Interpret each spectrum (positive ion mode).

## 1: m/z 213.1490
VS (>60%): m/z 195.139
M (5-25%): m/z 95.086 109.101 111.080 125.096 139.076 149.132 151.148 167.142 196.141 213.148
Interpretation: Composition C12H21O3+; not identified further.

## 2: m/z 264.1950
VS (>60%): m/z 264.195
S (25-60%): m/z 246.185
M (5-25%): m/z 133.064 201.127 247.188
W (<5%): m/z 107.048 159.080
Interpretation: Neutral losses: H2O (water) to 246.185. Neutral formula C16H25NO2 ([M+H]+); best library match Desvenlafaxine, SMILES CN(C)CC(c1ccc(O)cc1)C1(O)CCCCC1.

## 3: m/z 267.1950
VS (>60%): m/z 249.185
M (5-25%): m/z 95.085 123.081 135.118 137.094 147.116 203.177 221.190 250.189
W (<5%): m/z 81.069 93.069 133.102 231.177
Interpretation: Main product ions: 249.185 C16H25O2+, 221.190 C15H25O+, 123.081 C8H11O+, 95.085 C7H11+. C16H27O3+; most likely C16H26O3 as [M+H]+. No structure assigned.

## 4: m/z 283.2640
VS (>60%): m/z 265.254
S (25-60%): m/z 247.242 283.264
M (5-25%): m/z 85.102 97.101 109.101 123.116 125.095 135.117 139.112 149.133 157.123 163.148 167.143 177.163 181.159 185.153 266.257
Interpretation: Composition C18H35O2+; not identified further.

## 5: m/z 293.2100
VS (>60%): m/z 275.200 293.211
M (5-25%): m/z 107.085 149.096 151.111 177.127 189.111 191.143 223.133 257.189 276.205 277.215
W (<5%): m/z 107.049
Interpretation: Assigned ions: 275.200 C18H27O2+, 257.189 C18H25O+, 191.143 C13H19O+, 177.127 C12H17O+. Composition C18H29O3+; not identified further.
Chance of each structure for C18H28O3 [M+H]+: FA 18:4+1O, CCC=CCC1C(=O)C=CC1CCCCCCCC(=O)O 26%; 10-OPDA, CCC=CCC1C=CC(=O)C1CCCCCCCC(=O)O 12%; 8-[5-[(E)-hex-1-enyl]furan-2-yl]octanoic acid, CCCCC=Cc1ccc(CCCCCCCC(=O)O)o1 9%; none of these 53%
